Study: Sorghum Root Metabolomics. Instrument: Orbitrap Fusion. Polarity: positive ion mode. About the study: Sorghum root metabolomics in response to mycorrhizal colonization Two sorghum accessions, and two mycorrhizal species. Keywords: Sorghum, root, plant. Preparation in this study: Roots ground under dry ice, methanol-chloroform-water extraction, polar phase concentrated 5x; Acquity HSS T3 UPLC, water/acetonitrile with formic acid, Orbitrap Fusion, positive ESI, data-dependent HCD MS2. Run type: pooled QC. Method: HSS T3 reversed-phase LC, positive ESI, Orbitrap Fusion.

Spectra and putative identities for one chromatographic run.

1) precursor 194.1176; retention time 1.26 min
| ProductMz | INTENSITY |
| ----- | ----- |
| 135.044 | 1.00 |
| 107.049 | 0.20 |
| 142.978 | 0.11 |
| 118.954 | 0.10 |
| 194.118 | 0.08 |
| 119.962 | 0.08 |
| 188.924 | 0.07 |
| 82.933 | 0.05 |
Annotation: Ion formula C11H16NO2+; adduct and structure open. Estimated probability 0.99.
Peaks:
- 107.049 C7H7O+
- 135.044 C8H7O2+
- 194.118 C11H16NO2+ (precursor)

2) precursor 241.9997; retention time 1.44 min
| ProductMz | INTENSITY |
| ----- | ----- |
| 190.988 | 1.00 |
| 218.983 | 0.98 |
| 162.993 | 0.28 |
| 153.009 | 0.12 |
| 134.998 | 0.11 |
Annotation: Unknown.

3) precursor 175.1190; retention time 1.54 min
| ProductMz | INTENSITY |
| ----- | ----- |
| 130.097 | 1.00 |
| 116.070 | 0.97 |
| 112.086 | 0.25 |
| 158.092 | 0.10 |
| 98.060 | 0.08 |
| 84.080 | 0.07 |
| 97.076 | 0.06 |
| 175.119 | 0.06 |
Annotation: Best structure, with high confidence: Arginine, NC(N)=NCCCC(N)C(=O)O (C6H14N4O2, [M+H]+). Estimated probability 0.91.
Peaks:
- 84.080 C5H10N+
- 97.076 C5H9N2+
- 98.060 C5H8NO+
- 112.086 C5H10N3+
- 116.070 C5H10NO2+ (*CCCC(N)C(=O)O)
- 130.097 C5H12N3O+
- 158.092 C6H12N3O2+
- 175.119 C6H15N4O2+ (precursor)
Chance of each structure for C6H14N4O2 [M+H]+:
- Arginine, NC(N)=NCCCC(N)C(=O)O: 0.91
- none of these: 0.09

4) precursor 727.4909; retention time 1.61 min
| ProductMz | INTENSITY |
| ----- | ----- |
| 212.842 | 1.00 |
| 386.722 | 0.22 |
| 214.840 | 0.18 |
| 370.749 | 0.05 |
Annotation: No annotation.

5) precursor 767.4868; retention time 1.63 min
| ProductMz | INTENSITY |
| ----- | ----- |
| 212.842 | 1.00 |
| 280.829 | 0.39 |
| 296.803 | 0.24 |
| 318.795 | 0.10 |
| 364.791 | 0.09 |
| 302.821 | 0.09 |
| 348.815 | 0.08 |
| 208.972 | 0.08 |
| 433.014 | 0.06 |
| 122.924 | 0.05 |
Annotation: Not annotated.

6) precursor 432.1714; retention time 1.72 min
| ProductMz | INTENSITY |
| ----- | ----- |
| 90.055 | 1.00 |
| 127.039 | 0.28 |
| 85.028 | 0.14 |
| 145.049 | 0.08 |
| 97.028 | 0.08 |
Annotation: Ion formula probably C15H30NO13+. This ion alone may not settle the call. Estimated probability 0.75.
Peaks:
- 85.028 C4H5O2+
- 90.055 C3H8NO2+
- 97.028 C5H5O2+
- 127.039 C6H7O3+
- 145.049 C6H9O4+

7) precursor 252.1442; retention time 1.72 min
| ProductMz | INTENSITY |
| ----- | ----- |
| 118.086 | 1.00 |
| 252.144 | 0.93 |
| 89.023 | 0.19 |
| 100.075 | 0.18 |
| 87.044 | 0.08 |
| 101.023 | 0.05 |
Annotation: Ion formula probably C10H22NO6+. Estimated probability 0.60.
Peaks:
- 87.044 C4H7O2+
- 89.023 C3H5O3+
- 100.075 C5H10NO+
- 101.023 C4H5O3+
- 118.086 C5H12NO2+
- 252.144 C10H22NO6+ (precursor)

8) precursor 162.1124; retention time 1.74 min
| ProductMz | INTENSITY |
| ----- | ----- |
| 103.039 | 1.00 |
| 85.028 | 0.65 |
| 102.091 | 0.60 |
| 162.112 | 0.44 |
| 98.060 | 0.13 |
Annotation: Ion formula C7H16NO3+; adduct and structure open. Estimated probability 1.00.
Peaks:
- 85.028 C4H5O2+
- 98.060 C5H8NO+
- 102.091 C5H12NO+
- 103.039 C4H7O3+
- 162.112 C7H16NO3+ (precursor)

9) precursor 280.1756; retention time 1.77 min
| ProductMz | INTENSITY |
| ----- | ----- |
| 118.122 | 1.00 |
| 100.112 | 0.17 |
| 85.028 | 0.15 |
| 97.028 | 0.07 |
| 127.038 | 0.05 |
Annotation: Ion formula C12H26NO6+; adduct and structure open. Estimated probability 1.00.
Peaks:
- 85.028 C4H5O2+
- 97.028 C5H5O2+
- 100.112 C6H14N+
- 118.122 C6H16NO+
- 127.038 C6H7O3+

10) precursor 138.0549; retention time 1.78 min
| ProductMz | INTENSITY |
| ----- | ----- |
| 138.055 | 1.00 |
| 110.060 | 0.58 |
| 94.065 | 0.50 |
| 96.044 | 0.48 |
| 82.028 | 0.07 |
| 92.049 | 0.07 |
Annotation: Ion formula C7H8NO2+; adduct and structure open. Estimated probability 1.00.
Peaks:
- 82.028 C4H4NO+
- 92.049 C6H6N+
- 94.065 C6H8N+
- 96.044 C5H6NO+
- 110.060 C6H8NO+
- 138.055 C7H8NO2+ (precursor)

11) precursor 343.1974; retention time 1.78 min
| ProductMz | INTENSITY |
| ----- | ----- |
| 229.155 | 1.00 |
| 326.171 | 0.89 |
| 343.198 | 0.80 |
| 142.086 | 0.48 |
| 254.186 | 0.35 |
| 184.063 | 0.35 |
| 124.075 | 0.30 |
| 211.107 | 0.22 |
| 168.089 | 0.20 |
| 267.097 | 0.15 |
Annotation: Ion formula C15H27N4O5+; adduct and structure open. Estimated probability 0.94.
Peaks:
- 124.075 C7H10NO+
- 142.086 C7H12NO2+
- 168.089 C8H12N2O2+•
- 184.063 C11H8N2O+•
- 211.107 C10H15N2O3+
- 229.155 C11H21N2O3+
- 254.186 C13H24N3O2+
- 343.198 C15H27N4O5+ (precursor)

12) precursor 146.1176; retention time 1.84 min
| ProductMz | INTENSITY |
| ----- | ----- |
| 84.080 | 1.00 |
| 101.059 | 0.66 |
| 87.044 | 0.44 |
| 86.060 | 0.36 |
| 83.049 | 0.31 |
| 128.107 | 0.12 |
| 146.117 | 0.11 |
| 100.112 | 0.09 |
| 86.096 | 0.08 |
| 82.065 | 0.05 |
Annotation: Ion formula C7H16NO2+; adduct and structure open. Likely class: Fatty Acyls. Estimated probability 1.00.
Peaks:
- 82.065 C5H8N+
- 83.049 C5H7O+
- 84.080 C5H10N+
- 86.060 C4H8NO+
- 86.096 C5H12N+
- 87.044 C4H7O2+
- 100.112 C6H14N+
- 101.059 C5H9O2+
- 128.107 C7H14NO+
- 146.117 C7H16NO2+ (precursor)

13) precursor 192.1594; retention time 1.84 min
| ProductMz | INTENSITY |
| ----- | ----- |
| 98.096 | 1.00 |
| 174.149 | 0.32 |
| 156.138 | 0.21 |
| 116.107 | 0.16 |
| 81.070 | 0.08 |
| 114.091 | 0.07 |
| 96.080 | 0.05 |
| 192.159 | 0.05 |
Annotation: Formula C9H21NO3, ion [M+H]+. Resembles Triisopropanolamine (CC(O)CN(CC(C)O)CC(C)O) but not peak for peak; possibly an isomer.
Peaks:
- 81.070 C6H9+
- 96.080 C6H10N+
- 98.096 C6H12N+
- 114.091 C6H12NO+
- 116.107 C6H14NO+
- 156.138 C9H18NO+
- 174.149 C9H20NO2+
- 192.159 C9H22NO3+ (precursor)

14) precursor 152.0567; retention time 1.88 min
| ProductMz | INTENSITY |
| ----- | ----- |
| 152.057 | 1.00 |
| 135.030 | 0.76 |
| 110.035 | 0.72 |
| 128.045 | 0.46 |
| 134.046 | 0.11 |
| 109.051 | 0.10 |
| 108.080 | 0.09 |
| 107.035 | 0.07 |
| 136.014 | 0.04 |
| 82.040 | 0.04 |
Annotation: Putatively guanine (C5H5N5O, [M+H]+): N=c1nc(O)c2nc[nH]c2[nH]1.
Peaks:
- 109.051 C4H5N4+
- 110.035 C4H4N3O+
- 134.046 C5H4N5+
- 135.030 C5H3N4O+
- 152.057 C5H6N5O+ (precursor)

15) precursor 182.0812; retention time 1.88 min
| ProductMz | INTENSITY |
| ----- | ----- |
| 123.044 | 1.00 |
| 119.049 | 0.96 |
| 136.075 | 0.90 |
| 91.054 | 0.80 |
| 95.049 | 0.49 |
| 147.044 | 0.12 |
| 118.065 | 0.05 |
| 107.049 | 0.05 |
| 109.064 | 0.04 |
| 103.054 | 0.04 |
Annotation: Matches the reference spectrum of Tyrosine. Formula C9H11NO3, ion [M+H]+, structure NC(Cc1ccc(O)cc1)C(=O)O.
Peaks:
- 91.054 C7H7+ benzyl/tropylium
- 95.049 C6H7O+ (*c1ccc(O)cc1)
- 103.054 C8H7+
- 118.065 C8H8N+
- 119.049 C8H7O+
- 123.044 C7H7O2+
- 136.075 C8H10NO+ tyrosine immonium
- 147.044 C9H7O2+

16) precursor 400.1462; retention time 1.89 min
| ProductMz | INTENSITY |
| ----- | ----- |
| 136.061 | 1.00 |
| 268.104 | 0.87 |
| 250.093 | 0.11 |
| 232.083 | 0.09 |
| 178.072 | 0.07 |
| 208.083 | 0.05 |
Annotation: Ion C15H22N5O8+, likely [M+H]+ of C15H21N5O8; structure open. Estimated probability 0.99.
Peaks:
- 136.061 C5H6N5+
- 178.072 C7H8N5O+
- 208.083 C8H10N5O2+
- 232.083 C10H10N5O2+
- 250.093 C10H12N5O3+
Chance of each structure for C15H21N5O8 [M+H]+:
- OCC1OC(Nc2ncnc3c2ncn3C2OC(CO)C(O)C2O)C(O)C1O: 0.08
- Nc1ncnc2c1ncn2C1OC(COC2OC(CO)C(O)C2O)C(O)C1O: 0.04
- none of these: 0.88

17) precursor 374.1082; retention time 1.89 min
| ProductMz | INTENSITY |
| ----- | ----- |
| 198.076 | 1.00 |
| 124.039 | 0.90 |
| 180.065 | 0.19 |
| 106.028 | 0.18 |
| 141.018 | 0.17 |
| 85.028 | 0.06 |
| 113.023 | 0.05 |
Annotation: Ion formula C15H20NO10+; adduct and structure open. Likely class: Organooxygen compounds. Estimated probability 1.00.
Peaks:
- 85.028 C4H5O2+
- 106.028 C6H4NO+
- 113.023 C5H5O3+
- 124.039 C6H6NO2+
- 141.018 C6H5O4+
- 180.065 C9H10NO3+
- 198.076 C9H12NO4+

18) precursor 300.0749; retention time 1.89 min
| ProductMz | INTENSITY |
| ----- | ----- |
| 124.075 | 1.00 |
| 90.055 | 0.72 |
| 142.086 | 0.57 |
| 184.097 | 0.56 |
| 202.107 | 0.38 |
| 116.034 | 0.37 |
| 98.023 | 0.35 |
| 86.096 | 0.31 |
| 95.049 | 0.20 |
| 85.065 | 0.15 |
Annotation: Ion C9H18NO8S+, likely [M+H]+ of C9H17NO8S; structure open. Estimated probability 0.99.
Peaks:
- 85.065 C5H9O+
- 86.096 C5H12N+
- 90.055 C3H8NO2+
- 95.049 C6H7O+
- 98.023 C4H4NO2+
- 116.034 C4H6NO3+
- 124.075 C7H10NO+
- 142.086 C7H12NO2+
- 202.107 C9H16NO4+
Chance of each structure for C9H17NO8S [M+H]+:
- CC(C)(COS(=O)(=O)O)C(O)C(=O)NCCC(=O)O (in silico): 0.14
- CC(C)(CO)C(OS(=O)(=O)O)C(=O)NCCC(=O)O (in silico): 0.04
- CC(C)(CO)C(O)C(=O)NCCC(=O)OS(=O)(=O)O: 0.03
- none of these: 0.79

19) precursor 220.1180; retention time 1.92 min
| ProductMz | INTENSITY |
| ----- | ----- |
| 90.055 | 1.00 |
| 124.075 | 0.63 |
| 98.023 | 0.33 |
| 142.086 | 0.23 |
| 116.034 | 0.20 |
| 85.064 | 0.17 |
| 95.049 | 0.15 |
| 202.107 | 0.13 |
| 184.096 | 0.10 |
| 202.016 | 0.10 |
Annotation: [M+H]+ of C9H17NO5. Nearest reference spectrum pantothenic acid, CC(C)(CO)C(O)C(=O)NCCC(=O)O; the fit is partial, so an isomer is as likely.
Peaks:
- 85.064 C5H9O+
- 90.055 C3H8NO2+
- 95.049 C6H7O+
- 98.023 C4H4NO2+
- 116.034 C4H6NO3+
- 124.075 C7H10NO+
- 142.086 C7H12NO2+
- 184.096 C9H14NO3+
- 202.107 C9H16NO4+

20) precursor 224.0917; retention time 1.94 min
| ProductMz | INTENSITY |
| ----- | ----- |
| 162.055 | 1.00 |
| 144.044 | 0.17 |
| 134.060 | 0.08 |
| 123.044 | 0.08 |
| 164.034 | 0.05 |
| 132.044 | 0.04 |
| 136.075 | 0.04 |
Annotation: Ion C11H14NO4+, likely [M+H]+ of C11H13NO4; structure open. Estimated probability 0.92.
Peaks:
- 123.044 C7H7O2+
- 132.044 C8H6NO+
- 134.060 C8H8NO+
- 136.075 C8H10NO+
- 144.044 C9H6NO+
- 162.055 C9H8NO2+
- 164.034 C8H6NO3+

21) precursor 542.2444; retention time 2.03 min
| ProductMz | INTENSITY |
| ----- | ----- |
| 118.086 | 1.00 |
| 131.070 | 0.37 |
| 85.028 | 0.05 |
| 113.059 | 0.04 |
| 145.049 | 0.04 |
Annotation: Ion formula probably C22H40NO14+. Estimated probability 0.53.
Peaks:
- 85.028 C4H5O2+
- 113.059 C6H9O2+
- 118.086 C5H12NO2+
- 131.070 C6H11O3+
- 145.049 C6H9O4+

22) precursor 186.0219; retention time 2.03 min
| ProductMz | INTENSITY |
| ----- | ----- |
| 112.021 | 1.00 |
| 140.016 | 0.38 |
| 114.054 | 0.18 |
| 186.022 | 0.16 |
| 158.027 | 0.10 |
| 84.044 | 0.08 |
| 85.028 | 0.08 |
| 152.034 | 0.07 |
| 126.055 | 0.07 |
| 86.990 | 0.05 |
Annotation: Ion formula C7H8NO3S+; adduct and structure open. Estimated probability 1.00.
Peaks:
- 84.044 C4H6NO+
- 85.028 C4H5O2+
- 86.990 C3H3OS+
- 112.021 C5H6NS+
- 114.054 C5H8NO2+
- 126.055 C6H8NO2+
- 140.016 C6H6NOS+
- 152.034 C7H6NO3+
- 158.027 C6H8NO2S+
- 186.022 C7H8NO3S+ (precursor)
Chance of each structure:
- O=C(O)CCC(=O)NC(CS)C(=O)O as [M+H-2H2O]+ (in silico): 0.16
- 2-(2,5-dioxopyrrolidin-1-yl)-3-sulfanylpropanoic acid, O=C(O)C(CS)N1C(=O)CCC1=O as [M+H-H2O]+: 0.04
- none of these: 0.80

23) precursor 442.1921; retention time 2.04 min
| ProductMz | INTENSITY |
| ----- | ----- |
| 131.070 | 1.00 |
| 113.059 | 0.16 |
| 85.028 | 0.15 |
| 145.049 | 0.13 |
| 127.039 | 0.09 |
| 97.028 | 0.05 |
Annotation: Ion C17H32NO12+, likely [M+NH4]+ of C17H28O12; structure open. Estimated probability 0.99.
Peaks:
- 85.028 C4H5O2+
- 97.028 C5H5O2+
- 113.059 C6H9O2+
- 127.039 C6H7O3+
- 131.070 C6H11O3+
- 145.049 C6H9O4+

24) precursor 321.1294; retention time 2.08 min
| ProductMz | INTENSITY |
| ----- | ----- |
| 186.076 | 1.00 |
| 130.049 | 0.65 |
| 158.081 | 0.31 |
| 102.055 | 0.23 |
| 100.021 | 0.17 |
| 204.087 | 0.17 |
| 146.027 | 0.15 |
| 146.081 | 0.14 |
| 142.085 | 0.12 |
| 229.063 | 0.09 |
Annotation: Ion C12H21N2O8+, likely [M+H]+ of C12H20N2O8; structure open. Likely class: Carboxylic acids and derivatives. Estimated probability 0.95.
Peaks:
- 102.055 C4H8NO2+
- 130.049 C5H8NO3+
- 142.085 C7H12NO2+
- 146.081 C6H12NO3+
- 158.081 C7H12NO3+
- 186.076 C8H12NO4+
- 204.087 C8H14NO5+
Chance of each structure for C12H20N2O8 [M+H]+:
- 3-epi-3-hydroxy-2'-deoxymugineic acid, O=C(O)C(O)CCNC(CCN1CC(O)C1C(=O)O)C(=O)O: 0.14
- none of these: 0.86

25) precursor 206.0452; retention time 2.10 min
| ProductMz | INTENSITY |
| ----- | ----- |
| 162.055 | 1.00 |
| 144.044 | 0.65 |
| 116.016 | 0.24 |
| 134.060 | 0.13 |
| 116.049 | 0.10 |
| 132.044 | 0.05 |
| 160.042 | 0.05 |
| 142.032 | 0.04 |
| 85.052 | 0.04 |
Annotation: Ion C10H8NO4+, likely [M+H]+ of C10H7NO4; structure open. Estimated probability 0.98.
Peaks:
- 116.049 C8H6N+
- 132.044 C8H6NO+
- 134.060 C8H8NO+
- 144.044 C9H6NO+
- 162.055 C9H8NO2+

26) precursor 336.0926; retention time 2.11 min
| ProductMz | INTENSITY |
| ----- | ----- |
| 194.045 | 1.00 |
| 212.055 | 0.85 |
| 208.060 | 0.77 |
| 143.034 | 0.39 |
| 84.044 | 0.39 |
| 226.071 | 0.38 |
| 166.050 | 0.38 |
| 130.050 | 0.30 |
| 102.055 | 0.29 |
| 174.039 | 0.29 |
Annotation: Ion formula C12H18NO10+; adduct and structure open. Estimated probability 0.99.
Peaks:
- 84.044 C4H6NO+
- 102.055 C4H8NO2+
- 130.050 C5H8NO3+
- 143.034 C6H7O4+
- 166.050 C8H8NO3+
- 174.039 C6H8NO5+
- 194.045 C9H8NO4+
- 208.060 C10H10NO4+
- 212.055 C9H10NO5+
- 226.071 C10H12NO5+

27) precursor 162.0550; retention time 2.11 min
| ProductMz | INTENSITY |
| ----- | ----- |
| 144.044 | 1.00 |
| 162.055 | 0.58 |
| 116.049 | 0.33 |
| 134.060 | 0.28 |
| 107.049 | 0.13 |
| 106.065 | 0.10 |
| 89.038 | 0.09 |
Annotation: Ion formula C9H8NO2+; adduct and structure open. Estimated probability 1.00.
Peaks:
- 89.038 C7H5+
- 106.065 C7H8N+
- 107.049 C7H7O+
- 116.049 C8H6N+
- 134.060 C8H8NO+
- 144.044 C9H6NO+
- 162.055 C9H8NO2+ (precursor)

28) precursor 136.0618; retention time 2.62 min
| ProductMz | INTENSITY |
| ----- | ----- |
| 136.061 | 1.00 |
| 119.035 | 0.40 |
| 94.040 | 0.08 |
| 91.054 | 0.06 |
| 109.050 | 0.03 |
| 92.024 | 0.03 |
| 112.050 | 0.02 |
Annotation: Ion formula C5H6N5+; adduct and structure open. Estimated probability 1.00.
Peaks:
- 92.024 C4H2N3+
- 94.040 C4H4N3+
- 109.050 C4H5N4+
- 119.035 C5H3N4+
- 136.061 C5H6N5+ (precursor)

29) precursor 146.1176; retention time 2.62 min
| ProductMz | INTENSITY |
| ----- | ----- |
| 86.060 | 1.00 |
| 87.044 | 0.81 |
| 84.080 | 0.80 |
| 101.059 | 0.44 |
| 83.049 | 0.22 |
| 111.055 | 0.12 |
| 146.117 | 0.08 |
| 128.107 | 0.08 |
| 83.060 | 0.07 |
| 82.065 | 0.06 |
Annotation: Ion formula C7H16NO2+; adduct and structure open. Likely class: Fatty Acyls. Estimated probability 1.00.
Peaks:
- 82.065 C5H8N+
- 83.049 C5H7O+
- 84.080 C5H10N+
- 86.060 C4H8NO+
- 87.044 C4H7O2+
- 101.059 C5H9O2+
- 128.107 C7H14NO+
- 146.117 C7H16NO2+ (precursor)

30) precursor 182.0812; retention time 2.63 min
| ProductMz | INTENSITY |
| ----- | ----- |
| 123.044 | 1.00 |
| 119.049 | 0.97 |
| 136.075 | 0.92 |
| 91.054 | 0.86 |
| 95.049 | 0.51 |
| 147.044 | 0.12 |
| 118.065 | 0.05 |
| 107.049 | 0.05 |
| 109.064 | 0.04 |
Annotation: [M+H]+, C9H11NO3, NC(Cc1ccc(O)cc1)C(=O)O, Tyrosine [level 2].
Peaks:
- 91.054 C7H7+ benzyl/tropylium
- 95.049 C6H7O+ (*c1ccc(O)cc1)
- 118.065 C8H8N+
- 119.049 C8H7O+
- 123.044 C7H7O2+
- 136.075 C8H10NO+ tyrosine immonium
- 147.044 C9H7O2+
